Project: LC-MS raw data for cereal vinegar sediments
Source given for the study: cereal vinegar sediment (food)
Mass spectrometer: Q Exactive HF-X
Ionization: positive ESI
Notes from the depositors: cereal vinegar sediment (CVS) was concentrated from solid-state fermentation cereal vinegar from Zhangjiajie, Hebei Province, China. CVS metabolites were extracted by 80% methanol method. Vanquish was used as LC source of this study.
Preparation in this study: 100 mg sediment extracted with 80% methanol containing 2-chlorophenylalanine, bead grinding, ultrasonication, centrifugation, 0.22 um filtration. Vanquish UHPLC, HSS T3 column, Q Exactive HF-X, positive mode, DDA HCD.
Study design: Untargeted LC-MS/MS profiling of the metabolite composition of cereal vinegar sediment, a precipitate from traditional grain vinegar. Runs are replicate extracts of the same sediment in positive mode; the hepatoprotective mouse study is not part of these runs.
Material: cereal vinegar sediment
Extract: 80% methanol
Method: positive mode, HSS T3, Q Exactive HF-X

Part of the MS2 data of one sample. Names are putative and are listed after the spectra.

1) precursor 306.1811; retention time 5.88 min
main peaks: 211.1446 [C11H19N2O2+]	306.1824 [C16H24N3O3+ (precursor)]
other peaks: 70.0659 [C4H8N+]	72.0816 [C4H10N+]	84.0815 [C5H10N+]	86.0971 [C5H12N+]	96.0451 [C5H6NO+]	127.0871 [C6H11N2O+]	130.0867 [C6H12NO2+]	162.0914 [C10H12NO+]	174.1032 [C10H12N3+]	183.1497 [C10H19N2O+]	246.0882	288.0876	288.1246
2) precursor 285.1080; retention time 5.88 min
main peaks: 70.0659 [C4H8N+]	72.0816 [C4H10N+]	116.0711 [C5H10NO2+]	128.0710 [C6H10NO2+]	169.1341 [C9H17N2O+]	197.1291 [C10H17N2O2+]	239.1039 [C11H15N2O4+]	239.1396	267.1355
other peaks: 84.0815 [C5H10N+]	86.0972 [C5H12N+]	87.0446 [C4H7O2+]	98.0606 [C5H8NO+]	110.0719	123.0921 [C7H11N2+]	130.0867 [C6H12NO2+]	141.1024 [C7H13N2O+]	143.1183	156.0784	168.0656 [C8H10NO3+]	169.0987 [C8H13N2O2+]	173.0928 [C7H13N2O3+]	183.1500	189.1237	195.1134 [C10H15N2O2+]	200.0709	225.1240	240.1243	267.1008	268.1176
3) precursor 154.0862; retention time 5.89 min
main peaks: 84.0451 [C4H6NO+]	126.0917 [C7H12NO+]	154.0865 [C8H12NO2+ (precursor)]
other peaks: 108.0813 [C7H10N+]	136.0762 [C8H10NO+]
4) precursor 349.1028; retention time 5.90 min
main peaks: 70.0659 [C4H8N+]	174.0556 [C10H8NO2+]	202.0504 [C11H8NO3+]	220.0612 [C11H10NO4+]
other peaks: 72.0815 [C4H10N+]	84.0452 [C4H6NO+]	84.0816 [C5H10N+]	86.0972	110.0720	116.0715 [C5H10NO2+]	130.0863 [C6H12NO2+]	174.1133	303.1683	331.1266	349.1046 [C16H17N2O7+ (precursor)]
5) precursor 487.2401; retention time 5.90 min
main peaks: 70.0660 [C4H8N+]	86.0972 [C5H12N+]	245.1140 [C10H17N2O5+]
other peaks: 72.0815 [C4H10N+]	84.0453 [C4H6NO+]	102.0557 [C4H8NO2+]	110.0719 [C5H8N3+]	148.0611 [C5H10NO4+]	215.1399 [C10H19N2O3+]	221.1045 [C10H13N4O2+]	243.1343 [C11H19N2O4+]	249.0986	306.1213
6) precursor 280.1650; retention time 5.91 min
main peaks: 120.0812 [C8H10N+]	122.0605 [C7H8NO+]	136.0760 [C8H10NO+]	165.1027 [C9H13N2O+]	235.1443 [C13H19N2O2+]
other peaks: 70.0659 [C4H8N+]	72.0815 [C4H10N+]	116.0711 [C5H10NO2+]	117.0747	137.0796	147.0920 [C9H11N2+]	234.1125 [C13H16NO3+]	234.1495	235.1087 [C12H15N2O3+]	262.1072
7) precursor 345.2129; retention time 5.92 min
main peaks: 70.0659 [C4H8N+]	72.0816 [C4H10N+]	86.0972 [C5H12N+]	143.1183 [C7H15N2O+]	144.1024 [C7H14NO2+]	165.1027 [C9H13N2O+]	171.1133 [C8H15N2O2+]	175.1082 [C7H15N2O3+]	183.1134 [C9H15N2O2+]	185.1654 [C10H21N2O+]	213.1243 [C10H17N2O3+]
other peaks: 73.0293 [C3H5O2+]	84.0452 [C4H6NO+]	84.0815 [C5H10N+]	85.0291 [C4H5O2+]	97.0291 [C5H5O2+]	110.0714 [C5H8N3+]	129.1024 [C6H13N2O+]	134.0453 [C4H8NO4+]	171.1494 [C9H19N2O+]	178.0866 [C10H12NO2+]	184.1167	195.1134 [C10H15N2O2+]	201.1239 [C9H17N2O3+]	202.0711 [C8H12NO5+]	213.1593	233.1140 [C9H17N2O5+]	243.1712 [C12H23N2O3+]	297.1450	309.1461	327.1505
8) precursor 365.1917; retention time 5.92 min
main peaks: 281.1503 [C14H21N2O4+]	311.1611 [C15H23N2O5+]
other peaks: 122.0605 [C7H8NO+]	132.1024 [C6H14NO2+]	154.0866 [C8H12NO2+]	188.0922 [C8H14NO4+]	203.1396 [C9H19N2O3+]	210.1130	215.1397 [C10H19N2O3+]	235.1448 [C13H19N2O2+]	329.1717 [C15H25N2O6+]
9) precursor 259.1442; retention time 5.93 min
main peaks: 84.0815 [C5H10N+]	86.0972 [C5H12N+]	130.0867 [C6H12NO2+]	175.0873 [C10H11N2O+]	214.0658	214.0869 [C13H12NO2+]	231.1501 [C14H19N2O+]	241.1343 [C15H17N2O+]	259.1442 [C15H19N2O2+ (precursor)]
other peaks: 70.0659 [C4H8N+]	72.0815 [C4H10N+]	81.0341 [C5H5O+]	84.0451 [C4H6NO+]	91.0549 [C7H7+]	99.0448 [C5H7O2+]	110.0717	111.0446 [C6H7O2+]	112.0763 [C6H10NO+]	120.0813 [C8H10N+]	130.0504	130.0661 [C9H8N+]	135.0922 [C8H11N2+]	136.0955	143.0585	147.0768	154.0859	156.1388	157.1340	162.0344	186.1282 [C13H16N+]	196.0965	203.0821 [C11H11N2O2+]	213.1350	214.1079	242.0828	242.1360
10) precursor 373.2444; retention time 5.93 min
main peaks: 70.0659 [C4H8N+]	86.0972 [C5H12N+]	130.0503 [C5H8NO3+]	147.0769 [C5H11N2O3+]	199.1810 [C11H23N2O+]	229.1183	260.1608 [C11H22N3O4+]	355.1844
other peaks: 72.0816 [C4H10N+]	81.0343 [C5H5O+]	84.0451 [C4H6NO+]	97.0291 [C5H5O2+]	101.0717 [C4H9N2O+]	110.0721 [C5H8N3+]	116.0713 [C5H10NO2+]	127.0396 [C6H7O3+]	130.0866 [C6H12NO2+]	155.0817 [C7H11N2O2+]	170.0815 [C8H12NO3+]	177.1023 [C10H13N2O+]	183.1134 [C9H15N2O2+]	192.0660 [C10H10NO3+]	193.0976 [C10H13N2O2+]	195.1133 [C10H15N2O2+]	196.0976 [C10H14NO3+]	211.1081 [C10H15N2O3+]	214.1074	215.1398 [C10H19N2O3+]	227.1761 [C12H23N2O2+]	229.1544	307.1274	337.1372	355.1465	356.1311
11) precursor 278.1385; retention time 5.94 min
main peaks: 111.0446 [C6H7O2+]
other peaks: 70.0659	83.0499 [C5H7O+]	116.0712	121.0652	136.0762 [C8H10NO+]	168.1024 [C9H14NO2+]
12) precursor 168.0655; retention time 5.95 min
main peaks: 108.0449 [C6H6NO+]	168.0659 [C8H10NO3+ (precursor)]
other peaks: 126.0555 [C6H8NO2+]	140.0710 [C7H10NO2+]
13) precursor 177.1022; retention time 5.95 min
main peaks: 177.1027 [C10H13N2O+ (precursor)]
other peaks: 122.0844	132.0813 [C9H10N+]	135.0921 [C8H11N2+]	145.0288	147.0920 [C9H11N2+]	148.0999	149.1077 [C9H13N2+]	159.0921 [C10H11N2+]
14) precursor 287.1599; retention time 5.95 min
main peaks: 70.0659 [C4H8N+]	72.0816 [C4H10N+]	86.0972 [C5H12N+]	116.0712 [C5H10NO2+]	130.0867 [C6H12NO2+]	144.1024 [C7H14NO2+]	165.1028 [C9H13N2O+]	185.1652 [C10H21N2O+]	190.0298	242.0607	269.1505 [C13H21N2O4+]	287.1617 [C13H23N2O5+ (precursor)]
other peaks: 81.0341 [C5H5O+]	84.0814 [C5H10N+]	108.0450 [C6H6NO+]	110.0720	117.0747	124.0400 [C6H6NO2+]	126.0554 [C6H8NO2+]	130.0504 [C5H8NO3+]	142.0866 [C7H12NO2+]	143.1182 [C7H15N2O+]	161.0712	172.0192	203.0830 [C11H11N2O2+]	209.0932 [C10H13N2O3+]	209.1289 [C11H17N2O2+]	218.0245	224.0505	236.0351	239.1395 [C12H19N2O3+]	241.0995	241.1545	251.1397 [C13H19N2O3+]	269.1170	270.0540
15) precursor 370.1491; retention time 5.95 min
main peaks: 70.0660 [C4H8N+]	192.0883 [C7H14NO5+]	213.1244	224.0783 [C7H14NO7+]	238.0939 [C8H16NO7+]	352.1415 [C17H22NO7+]	370.1491 [C17H24NO8+ (precursor)]
other peaks: 72.0816 [C4H10N+]	81.0343 [C5H5O+]	84.0452 [C4H6NO+]	84.0816 [C5H10N+]	85.0287 [C4H5O2+]	86.0972 [C5H12N+]	97.0285 [C5H5O2+]	102.0558 [C4H8NO2+]	109.0285 [C6H5O2+]	110.0712	111.0442 [C6H7O2+]	116.0714 [C5H10NO2+]	126.0544	129.1021	130.0494	130.0869 [C6H12NO2+]	147.1132	156.0776	178.0726 [C6H12NO5+]	195.1124	197.1278	306.1437	324.1289	324.1515	325.0963	334.1323
16) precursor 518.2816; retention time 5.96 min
main peaks: 70.0660 [C4H8N+]	72.0817 [C4H10N+]	74.0610 [C3H8NO+]	84.0453 [C4H6NO+]	86.0973 [C5H12N+]	110.0719 [C5H8N3+]	148.0610 [C5H10NO4+]	159.0772 [C6H11N2O3+]	185.1655 [C10H21N2O+]	205.0827 [C7H13N2O5+]	213.1606 [C11H21N2O2+]	306.1311 [C11H20N3O7+]
other peaks: 69.0340 [C4H5O+]	81.0341 [C5H5O+]	84.0815 [C5H10N+]	85.0291 [C4H5O2+]	97.0288 [C5H5O2+]	102.0554 [C4H8NO2+]	109.0288 [C6H5O2+]	111.0447 [C6H7O2+]	116.0709 [C5H10NO2+]	126.0554 [C6H8NO2+]	127.0394 [C6H7O3+]	129.1030 [C6H13N2O+]	130.0503 [C5H8NO3+]	131.0821 [C5H11N2O2+]	144.1023 [C7H14NO2+]	154.0869 [C8H12NO2+]	156.0769 [C6H10N3O2+]	187.0721 [C7H11N2O4+]	215.1386	224.0779	288.1189	314.2084 [C15H28N3O4+]	401.2064	500.1658
17) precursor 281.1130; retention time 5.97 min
main peaks: 120.0813 [C8H10N+]	122.0605 [C7H8NO+]	136.0762 [C8H10NO+]	165.1028 [C9H13N2O+]	166.1063	235.1097 [C12H15N2O3+]	235.1464	281.1166 [C13H17N2O5+ (precursor)]
other peaks: 70.0659 [C4H8N+]	99.0559 [C4H7N2O+]	128.0710 [C6H10NO2+]	147.0921 [C9H11N2+]	148.0957	152.0709 [C8H10NO2+]	164.1075 [C10H14NO+]	168.0659 [C8H10NO3+]	178.0868 [C10H12NO2+]	210.1130 [C11H16NO3+]	221.0930 [C11H13N2O3+]	263.1077	263.1642	264.1234
18) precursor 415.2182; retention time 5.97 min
main peaks: 70.0659 [C4H8N+]	72.0816 [C4H10N+]	86.0972 [C5H12N+]	110.0719 [C5H8N3+]	116.0713 [C5H10NO2+]	143.1185 [C7H15N2O+]	144.1024 [C7H14NO2+]	169.0974 [C8H13N2O2+]	169.1339 [C9H17N2O+]	171.1133 [C8H15N2O2+]	173.0926 [C7H13N2O3+]	183.1502 [C10H19N2O+]	197.1286 [C10H17N2O2+]	198.1130 [C10H16NO3+]	204.0988 [C7H14N3O4+]	205.1015	211.1447 [C11H19N2O2+]	212.1479	214.1072 [C8H14N4O3+•]	215.1392 [C10H19N2O3+]	217.1190 [C9H17N2O4+]	227.1030 [C10H15N2O4+]	244.1298 [C10H18N3O4+]	313.1774 [C15H25N2O5+]	351.1733	361.1976 [C16H29N2O7+]	397.1643	397.2278	398.2125
other peaks: 84.0815 [C5H10N+]	128.0714 [C6H10NO2+]	140.0714 [C7H10NO2+]	141.1030 [C7H13N2O+]	240.1791	249.1605 [C14H21N2O2+]	297.1822 [C15H25N2O4+]

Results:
1 (306.1811): The ion is C16H24N3O3+. May be an in-source fragment. (p = 0.95)
2 (285.1080): C12H17N2O6+; most likely C12H16N2O6 as [M+H]+. No structure assigned. (p = 0.97)
3 (154.0862): The ion is C8H12NO2+.
4 (349.1028): C16H17N2O7+; most likely C16H16N2O7 as [M+H]+. No structure assigned. Likely class: Carboxylic acids and derivatives. (p = 0.98)
5 (487.2401): C21H35N4O9+; most likely C21H34N4O9 as [M+H]+. No structure assigned. Likely class: Polypeptides. (p = 0.95).
Candidates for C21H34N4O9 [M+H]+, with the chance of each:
CC(C)CC(N)C(=O)NC(CCC(=O)O)C(=O)N1CCCC1C(=O)NC(CCC(=O)O)C(=O)O (in silico): 0.07
CCC(C)C(N)C(=O)NC(CCC(=O)O)C(=O)N1CCCC1C(=O)NC(CCC(=O)O)C(=O)O (in silico): 0.05
other: 0.88
6 (280.1650): C14H22N3O3+; most likely C14H21N3O3 as [M+H]+. No structure assigned.
7 (345.2129): C15H29N4O5+; most likely C15H28N4O5 as [M+H]+. No structure assigned. Likely class: Polypeptides.
8 (365.1917): C15H29N2O8+; most likely C15H28N2O8 as [M+H]+. No structure assigned. (p = 0.83)
9 (259.1442): Ion formula probably C15H19N2O2+.
10 (373.2444): C17H33N4O5+; most likely C17H32N4O5 as [M+H]+. No structure assigned.
11 (278.1385): Level 3: related to the [M+H]+ ion of a known compound, O=C(O)C(Cc1ccc(O)cc1)NCc1ccc(CO)o1, with +H2 -O (-13.9793 Da). That gives C15H19NO4 ([M+H]+). The link is tentative.
12 (168.0655): C8H10NO3+; most likely C8H9NO3 as [M+H]+. No structure assigned.
Candidates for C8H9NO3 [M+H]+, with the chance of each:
3-Hydroxyacetaminophen, CC(=O)Nc1ccc(O)c(O)c1: 0.50
N-(1-hydroxy-4-oxocyclohexa-2,5-dien-1-yl)acetamide, CC(=O)NC1(O)C=CC(=O)C=C1: 0.03
other: 0.47
13 (177.1022): The ion is C10H13N2O+. (p = 1.00)
14 (287.1599): The ion is C13H23N2O5+. Likely class: Carboxylic acids and derivatives. (p = 0.99)
15 (370.1491): Ion formula probably C17H24NO8+. This ion alone may not settle the call. (p = 0.70)
16 (518.2816): C22H40N5O9+; most likely C22H39N5O9 as [M+H]+. No structure assigned. Likely class: Polypeptides. (p = 1.00)
17 (281.1130): C13H17N2O5+; most likely C13H16N2O5 as [M+H]+. No structure assigned.
18 (415.2182): C18H31N4O7+; most likely C18H30N4O7 as [M+H]+. No structure assigned. (p = 0.92)
